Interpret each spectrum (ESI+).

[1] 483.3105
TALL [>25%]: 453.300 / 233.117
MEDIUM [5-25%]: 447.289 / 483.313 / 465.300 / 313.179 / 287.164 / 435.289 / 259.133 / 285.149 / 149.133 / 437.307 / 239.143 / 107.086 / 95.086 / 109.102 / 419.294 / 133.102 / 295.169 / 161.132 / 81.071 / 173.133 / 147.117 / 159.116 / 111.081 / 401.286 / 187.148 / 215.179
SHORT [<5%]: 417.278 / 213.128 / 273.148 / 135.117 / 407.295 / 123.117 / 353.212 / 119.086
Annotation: Composition C30H43O5+; not identified further. RT 5.2 min.
Peak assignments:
81.071: C6H9+
95.086: C7H11+
107.086: C8H11+
109.102: C8H13+
111.081: C7H11O+
119.086: C9H11+
123.117: C9H15+
133.102: C10H13+
135.117: C10H15+
147.117: C11H15+
149.133: C11H17+
159.116: C12H15+
161.132: C12H17+
173.133: C13H17+
187.148: C14H19+
213.128: C15H17O+
215.179: C16H23+
233.117: C14H17O3+
239.143: C17H19O+
259.133: C16H19O3+
273.148: C17H21O3+
285.149: C18H21O3+
287.164: C18H23O3+
295.169: C20H23O2+
313.179: C20H25O3+
353.212: C23H29O3+
401.286: C29H37O+
407.295: C28H39O2+
417.278: C29H37O2+
419.294: C29H39O2+
435.289: C29H39O3+
437.307: C29H41O3+
447.289: C30H39O3+
453.300: C29H41O4+
465.300: C30H41O4+
483.313: C30H43O5+ precursor

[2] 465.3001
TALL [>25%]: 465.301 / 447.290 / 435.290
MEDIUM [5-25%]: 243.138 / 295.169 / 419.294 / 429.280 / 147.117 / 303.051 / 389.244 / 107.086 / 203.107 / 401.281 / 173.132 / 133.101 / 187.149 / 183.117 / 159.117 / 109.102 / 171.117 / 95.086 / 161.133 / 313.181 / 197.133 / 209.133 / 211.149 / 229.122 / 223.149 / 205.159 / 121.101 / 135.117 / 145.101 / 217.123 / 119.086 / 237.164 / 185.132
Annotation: Composition C30H41O4+; not identified further. Possibly an in-source product of scan 1. RT 5.2 min.
Peak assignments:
95.086: C7H11+
107.086: C8H11+
109.102: C8H13+
119.086: C9H11+
121.101: C9H13+
133.101: C10H13+
135.117: C10H15+
145.101: C11H13+
147.117: C11H15+
159.117: C12H15+
161.133: C12H17+
171.117: C13H15+
173.132: C13H17+
183.117: C14H15+
185.132: C14H17+
187.149: C14H19+
197.133: C15H17+
203.107: C13H15O2+
205.159: C14H21O+
209.133: C16H17+
211.149: C16H19+
217.123: C14H17O2+
223.149: C17H19+
229.122: C15H17O2+
237.164: C18H21+
243.138: C16H19O2+
295.169: C20H23O2+
313.181: C20H25O3+
419.294: C29H39O2+
429.280: C30H37O2+
435.290: C29H39O3+
447.290: C30H39O3+
465.301: C30H41O4+ precursor

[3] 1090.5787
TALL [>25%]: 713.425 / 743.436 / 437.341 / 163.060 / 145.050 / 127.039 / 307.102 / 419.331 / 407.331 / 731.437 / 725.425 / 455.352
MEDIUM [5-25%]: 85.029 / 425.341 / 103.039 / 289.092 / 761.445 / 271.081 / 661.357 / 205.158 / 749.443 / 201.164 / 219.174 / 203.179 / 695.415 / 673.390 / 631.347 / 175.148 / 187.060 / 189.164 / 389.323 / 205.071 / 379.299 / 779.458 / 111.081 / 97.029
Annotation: Ion C53H88NO22+, likely [M+NH4]+ of C53H84O22; structure open. RT 5.3 min.
Peak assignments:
85.029: C4H5O2+
97.029: C5H5O2+
103.039: C4H7O3+
111.081: C7H11O+
127.039: C6H7O3+
163.060: C6H11O5+
175.148: C13H19+
187.060: C8H11O5+
189.164: C14H21+
201.164: C15H21+
205.071: C8H13O6+
205.158: C14H21O+
219.174: C15H23O+
271.081: C12H15O7+
289.092: C12H17O8+
307.102: C12H19O9+
379.299: C27H39O+
389.323: C29H41+
407.331: C29H43O+
419.331: C30H43O+
425.341: C29H45O2+
437.341: C30H45O2+
455.352: C30H47O3+
631.347: C35H51O10+
661.357: C36H53O11+
713.425: C41H61O10+
731.437: C41H63O11+
743.436: C42H63O11+
761.445: C42H65O12+
779.458: C42H67O13+

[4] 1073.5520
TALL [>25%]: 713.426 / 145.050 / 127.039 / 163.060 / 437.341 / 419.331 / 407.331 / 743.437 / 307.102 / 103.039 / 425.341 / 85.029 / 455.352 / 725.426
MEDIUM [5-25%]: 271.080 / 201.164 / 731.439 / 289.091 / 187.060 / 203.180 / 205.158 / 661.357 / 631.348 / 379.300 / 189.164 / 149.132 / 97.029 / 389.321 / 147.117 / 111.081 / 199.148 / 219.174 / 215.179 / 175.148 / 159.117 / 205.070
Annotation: Composition C53H85O22+; not identified further. RT 5.3 min.
Peak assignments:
85.029: C4H5O2+
97.029: C5H5O2+
103.039: C4H7O3+
111.081: C7H11O+
127.039: C6H7O3+
147.117: C11H15+
149.132: C11H17+
159.117: C12H15+
163.060: C6H11O5+
175.148: C13H19+
187.060: C8H11O5+
189.164: C14H21+
199.148: C15H19+
201.164: C15H21+
203.180: C15H23+
205.070: C8H13O6+
205.158: C14H21O+
215.179: C16H23+
219.174: C15H23O+
289.091: C12H17O8+
307.102: C12H19O9+
379.300: C27H39O+
389.321: C29H41+
407.331: C29H43O+
419.331: C30H43O+
425.341: C29H45O2+
437.341: C30H45O2+
455.352: C30H47O3+
631.348: C35H51O10+
661.357: C36H53O11+
713.426: C41H61O10+
725.426: C42H61O10+
731.439: C41H63O11+
743.437: C42H63O11+

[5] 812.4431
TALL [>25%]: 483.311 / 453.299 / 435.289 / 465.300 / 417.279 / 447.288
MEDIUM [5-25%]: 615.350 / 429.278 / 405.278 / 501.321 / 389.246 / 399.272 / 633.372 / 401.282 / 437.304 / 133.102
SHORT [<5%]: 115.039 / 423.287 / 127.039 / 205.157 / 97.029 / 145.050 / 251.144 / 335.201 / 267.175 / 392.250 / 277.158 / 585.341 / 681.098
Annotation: Composition C41H66NO15+; not identified further. RT 5.3 min.
Peak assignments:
97.029: C5H5O2+
115.039: C5H7O3+
127.039: C6H7O3+
133.102: C10H13+
251.144: C18H19O+
267.175: C19H23O+
277.158: C20H21O+
335.201: C23H27O2+
405.278: C28H37O2+
417.279: C29H37O2+
429.278: C30H37O2+
435.289: C29H39O3+
437.304: C29H41O3+
453.299: C29H41O4+
465.300: C30H41O4+
483.311: C30H43O5+
501.321: C30H45O6+
585.341: C34H49O8+
633.372: C28H57O15+

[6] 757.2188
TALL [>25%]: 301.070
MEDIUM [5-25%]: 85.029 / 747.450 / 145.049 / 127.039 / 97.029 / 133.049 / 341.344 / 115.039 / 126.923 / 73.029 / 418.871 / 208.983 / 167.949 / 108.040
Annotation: Composition C33H41O20+; not identified further. Likely class: Flavonoids. RT 5.3 min.
Peak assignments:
73.029: C3H5O2+
85.029: C4H5O2+
97.029: C5H5O2+
115.039: C5H7O3+
127.039: C6H7O3+
133.049: C5H9O4+
301.070: C16H13O6+

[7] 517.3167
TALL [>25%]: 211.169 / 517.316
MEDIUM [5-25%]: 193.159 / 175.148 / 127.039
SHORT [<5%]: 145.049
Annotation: Tentative composition C30H45O7+. RT 5.3 min.
Peak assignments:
127.039: C6H7O3+
175.148: C13H19+
193.159: C13H21O+
211.169: C13H23O2+
517.316: C30H45O7+ precursor

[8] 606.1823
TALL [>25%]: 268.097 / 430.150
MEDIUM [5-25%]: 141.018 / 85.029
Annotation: Composition C28H32NO14+; not identified further. RT 5.3 min.
Peak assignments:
85.029: C4H5O2+
141.018: C6H5O4+
268.097: C16H14NO3+
430.150: C22H24NO8+

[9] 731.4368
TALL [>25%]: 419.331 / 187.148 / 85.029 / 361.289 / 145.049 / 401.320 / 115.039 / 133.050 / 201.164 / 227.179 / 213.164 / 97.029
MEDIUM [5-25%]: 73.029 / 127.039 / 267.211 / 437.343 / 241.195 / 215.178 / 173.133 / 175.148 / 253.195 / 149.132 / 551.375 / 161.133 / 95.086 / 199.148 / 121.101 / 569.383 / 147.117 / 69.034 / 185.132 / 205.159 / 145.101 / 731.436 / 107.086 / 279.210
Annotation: Composition C41H63O11+; not identified further. RT 5.4 min.
Peak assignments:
69.034: C4H5O+
73.029: C3H5O2+
85.029: C4H5O2+
95.086: C7H11+
97.029: C5H5O2+
107.086: C8H11+
115.039: C5H7O3+
121.101: C9H13+
127.039: C6H7O3+
133.050: C5H9O4+
145.101: C11H13+
147.117: C11H15+
149.132: C11H17+
161.133: C12H17+
173.133: C13H17+
175.148: C13H19+
185.132: C14H17+
187.148: C14H19+
199.148: C15H19+
201.164: C15H21+
205.159: C14H21O+
213.164: C16H21+
227.179: C17H23+
241.195: C18H25+
253.195: C19H25+
267.211: C20H27+
279.210: C21H27+
361.289: C27H37+
401.320: C30H41+
419.331: C30H43O+
437.343: C30H45O2+
551.375: C35H51O5+
569.383: C35H53O6+
731.436: C41H63O11+ precursor

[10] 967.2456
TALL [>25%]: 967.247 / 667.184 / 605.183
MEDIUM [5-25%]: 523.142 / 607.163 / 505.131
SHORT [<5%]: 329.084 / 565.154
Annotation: Ion C44H48NaO23+, likely [M+Na]+ of C44H48O23; structure open. Likely class: Flavonoids. RT 5.4 min.
Peak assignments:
329.084: C12H18NaO9+
967.247: C44H48NaO23+ precursor

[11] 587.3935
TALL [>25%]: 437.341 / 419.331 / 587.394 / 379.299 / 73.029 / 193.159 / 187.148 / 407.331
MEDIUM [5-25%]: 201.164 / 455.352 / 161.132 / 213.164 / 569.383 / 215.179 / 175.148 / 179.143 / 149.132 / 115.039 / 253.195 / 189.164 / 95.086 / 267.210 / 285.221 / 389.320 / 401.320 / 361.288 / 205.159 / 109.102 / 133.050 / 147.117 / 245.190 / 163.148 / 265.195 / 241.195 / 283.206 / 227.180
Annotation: Composition C35H55O7+; not identified further. Likely class: Prenol lipids. RT 5.4 min.
Peak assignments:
73.029: C3H5O2+
95.086: C7H11+
109.102: C8H13+
115.039: C5H7O3+
133.050: C5H9O4+
147.117: C11H15+
149.132: C11H17+
161.132: C12H17+
163.148: C12H19+
175.148: C13H19+
179.143: C12H19O+
187.148: C14H19+
189.164: C14H21+
193.159: C13H21O+
201.164: C15H21+
205.159: C14H21O+
213.164: C16H21+
215.179: C16H23+
227.180: C17H23+
241.195: C18H25+
245.190: C17H25O+
253.195: C19H25+
265.195: C20H25+
267.210: C20H27+
283.206: C20H27O+
285.221: C20H29O+
361.288: C27H37+
379.299: C27H39O+
389.320: C29H41+
407.331: C29H43O+
419.331: C30H43O+
437.341: C30H45O2+
455.352: C30H47O3+
569.383: C35H53O6+
587.394: C35H55O7+ precursor

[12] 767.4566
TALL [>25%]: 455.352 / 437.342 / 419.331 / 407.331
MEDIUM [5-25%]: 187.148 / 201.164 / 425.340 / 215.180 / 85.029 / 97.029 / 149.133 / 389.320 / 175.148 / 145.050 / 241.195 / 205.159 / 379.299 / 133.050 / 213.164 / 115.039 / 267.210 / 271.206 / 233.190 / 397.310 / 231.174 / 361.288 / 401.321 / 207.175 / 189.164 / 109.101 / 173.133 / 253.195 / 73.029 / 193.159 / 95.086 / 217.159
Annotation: Composition C41H67O13+; not identified further. Likely class: Prenol lipids. RT 5.4 min.
Peak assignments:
73.029: C3H5O2+
85.029: C4H5O2+
95.086: C7H11+
97.029: C5H5O2+
109.101: C8H13+
115.039: C5H7O3+
133.050: C5H9O4+
149.133: C11H17+
173.133: C13H17+
175.148: C13H19+
187.148: C14H19+
189.164: C14H21+
193.159: C13H21O+
201.164: C15H21+
205.159: C14H21O+
207.175: C14H23O+
213.164: C16H21+
215.180: C16H23+
217.159: C15H21O+
231.174: C16H23O+
233.190: C16H25O+
241.195: C18H25+
253.195: C19H25+
267.210: C20H27+
271.206: C19H27O+
361.288: C27H37+
379.299: C27H39O+
389.320: C29H41+
397.310: C27H41O2+
401.321: C30H41+
407.331: C29H43O+
419.331: C30H43O+
425.340: C29H45O2+
437.342: C30H45O2+
455.352: C30H47O3+
Chance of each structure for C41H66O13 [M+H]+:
CC1(C)CCC23COC4(C=CC5C6(C)CCC(OC7OCC(O)C(O)C7OC7OC(CO)C(O)C(O)C7O)C(C)(CO)C6CCC5(C)C4(C)CC2O)C3C1 (in silico) 0.10
something else 0.90

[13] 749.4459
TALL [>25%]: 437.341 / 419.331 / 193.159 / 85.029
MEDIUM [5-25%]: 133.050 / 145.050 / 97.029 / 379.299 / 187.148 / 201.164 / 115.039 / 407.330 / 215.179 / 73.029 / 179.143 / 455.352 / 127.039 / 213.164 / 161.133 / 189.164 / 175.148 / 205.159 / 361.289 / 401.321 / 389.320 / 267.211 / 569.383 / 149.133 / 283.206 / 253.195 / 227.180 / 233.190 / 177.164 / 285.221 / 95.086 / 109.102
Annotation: Composition C41H65O12+; not identified further. Likely class: Prenol lipids. RT 5.4 min.
Peak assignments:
73.029: C3H5O2+
85.029: C4H5O2+
95.086: C7H11+
97.029: C5H5O2+
109.102: C8H13+
115.039: C5H7O3+
127.039: C6H7O3+
133.050: C5H9O4+
149.133: C11H17+
161.133: C12H17+
175.148: C13H19+
177.164: C13H21+
179.143: C12H19O+
187.148: C14H19+
189.164: C14H21+
193.159: C13H21O+
201.164: C15H21+
205.159: C14H21O+
213.164: C16H21+
215.179: C16H23+
227.180: C17H23+
233.190: C16H25O+
253.195: C19H25+
267.211: C20H27+
283.206: C20H27O+
285.221: C20H29O+
361.289: C27H37+
379.299: C27H39O+
389.320: C29H41+
401.321: C30H41+
407.330: C29H43O+
419.331: C30H43O+
437.341: C30H45O2+
455.352: C30H47O3+
569.383: C35H53O6+

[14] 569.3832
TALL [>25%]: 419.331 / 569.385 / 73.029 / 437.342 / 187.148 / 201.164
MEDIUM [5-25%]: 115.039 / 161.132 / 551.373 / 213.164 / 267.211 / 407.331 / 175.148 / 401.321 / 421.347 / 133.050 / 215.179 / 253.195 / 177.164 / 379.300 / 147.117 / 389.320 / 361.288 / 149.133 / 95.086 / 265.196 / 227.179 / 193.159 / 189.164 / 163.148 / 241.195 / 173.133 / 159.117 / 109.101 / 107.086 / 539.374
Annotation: Composition C35H53O6+; not identified further. Likely class: Prenol lipids. May be an in-source fragment of scan 11. RT 5.4 min.
Peak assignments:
73.029: C3H5O2+
95.086: C7H11+
107.086: C8H11+
109.101: C8H13+
115.039: C5H7O3+
133.050: C5H9O4+
147.117: C11H15+
149.133: C11H17+
159.117: C12H15+
161.132: C12H17+
163.148: C12H19+
173.133: C13H17+
175.148: C13H19+
177.164: C13H21+
187.148: C14H19+
189.164: C14H21+
193.159: C13H21O+
201.164: C15H21+
213.164: C16H21+
215.179: C16H23+
227.179: C17H23+
241.195: C18H25+
253.195: C19H25+
265.196: C20H25+
267.211: C20H27+
361.288: C27H37+
379.300: C27H39O+
389.320: C29H41+
401.321: C30H41+
407.331: C29H43O+
419.331: C30H43O+
421.347: C30H45O+
437.342: C30H45O2+
539.374: C34H51O5+
551.373: C35H51O5+
569.385: C35H53O6+ precursor

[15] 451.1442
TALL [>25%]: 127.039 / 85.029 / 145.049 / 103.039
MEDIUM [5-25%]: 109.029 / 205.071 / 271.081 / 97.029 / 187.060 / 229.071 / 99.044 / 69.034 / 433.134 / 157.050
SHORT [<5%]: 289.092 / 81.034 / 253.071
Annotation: Composition C18H27O13+; not identified further. RT 5.5 min.
Peak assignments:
69.034: C4H5O+
81.034: C5H5O+
85.029: C4H5O2+
97.029: C5H5O2+
99.044: C5H7O2+
103.039: C4H7O3+
109.029: C6H5O2+
127.039: C6H7O3+
157.050: C7H9O4+
187.060: C8H11O5+
205.071: C8H13O6+
229.071: C10H13O6+
253.071: C12H13O6+
271.081: C12H15O7+
289.092: C12H17O8+
433.134: C18H25O12+

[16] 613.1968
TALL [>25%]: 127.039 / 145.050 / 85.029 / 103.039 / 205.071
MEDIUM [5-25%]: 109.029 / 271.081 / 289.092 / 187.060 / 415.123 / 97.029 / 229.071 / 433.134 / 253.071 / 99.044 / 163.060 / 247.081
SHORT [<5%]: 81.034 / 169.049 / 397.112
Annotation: Ion C24H37O18+, likely [M+H]+ of C24H36O18; structure open. RT 5.5 min.
Peak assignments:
81.034: C5H5O+
85.029: C4H5O2+
97.029: C5H5O2+
99.044: C5H7O2+
103.039: C4H7O3+
109.029: C6H5O2+
127.039: C6H7O3+
163.060: C6H11O5+
169.049: C8H9O4+
187.060: C8H11O5+
205.071: C8H13O6+
229.071: C10H13O6+
247.081: C10H15O7+
253.071: C12H13O6+
271.081: C12H15O7+
289.092: C12H17O8+
415.123: C18H23O11+
433.134: C18H25O12+

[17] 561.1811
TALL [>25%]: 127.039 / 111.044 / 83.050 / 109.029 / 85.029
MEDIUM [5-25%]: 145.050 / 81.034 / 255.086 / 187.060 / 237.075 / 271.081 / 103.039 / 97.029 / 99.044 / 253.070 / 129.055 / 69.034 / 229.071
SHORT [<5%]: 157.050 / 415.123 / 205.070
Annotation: Composition C24H33O15+; not identified further. RT 5.5 min.
Peak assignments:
69.034: C4H5O+
81.034: C5H5O+
83.050: C5H7O+
85.029: C4H5O2+
97.029: C5H5O2+
99.044: C5H7O2+
103.039: C4H7O3+
109.029: C6H5O2+
111.044: C6H7O2+
127.039: C6H7O3+
129.055: C6H9O3+
157.050: C7H9O4+
187.060: C8H11O5+
205.070: C8H13O6+
229.071: C10H13O6+
237.075: C12H13O5+
253.070: C12H13O6+
255.086: C12H15O6+
271.081: C12H15O7+
415.123: C18H23O11+

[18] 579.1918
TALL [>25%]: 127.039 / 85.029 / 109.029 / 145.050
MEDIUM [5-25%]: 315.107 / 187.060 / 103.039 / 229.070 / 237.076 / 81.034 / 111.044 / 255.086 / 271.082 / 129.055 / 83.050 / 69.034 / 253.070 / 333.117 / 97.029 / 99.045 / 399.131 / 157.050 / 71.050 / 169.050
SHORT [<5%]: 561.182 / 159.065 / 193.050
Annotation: Composition C24H35O16+; not identified further. RT 5.5 min.
Peak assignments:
69.034: C4H5O+
71.050: C4H7O+
81.034: C5H5O+
83.050: C5H7O+
85.029: C4H5O2+
97.029: C5H5O2+
99.045: C5H7O2+
103.039: C4H7O3+
109.029: C6H5O2+
111.044: C6H7O2+
127.039: C6H7O3+
129.055: C6H9O3+
157.050: C7H9O4+
159.065: C7H11O4+
169.050: C8H9O4+
187.060: C8H11O5+
193.050: C10H9O4+
229.070: C10H13O6+
237.076: C12H13O5+
255.086: C12H15O6+
271.082: C12H15O7+
315.107: C14H19O8+
399.131: C18H23O10+
561.182: C24H33O15+

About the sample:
Organism: Anthyllis vulneraria
MS platform: Orbitrap Fusion
Setting: botanical garden, adult live plants
Project: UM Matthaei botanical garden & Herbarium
Keywords: Plant peptides
MassIVE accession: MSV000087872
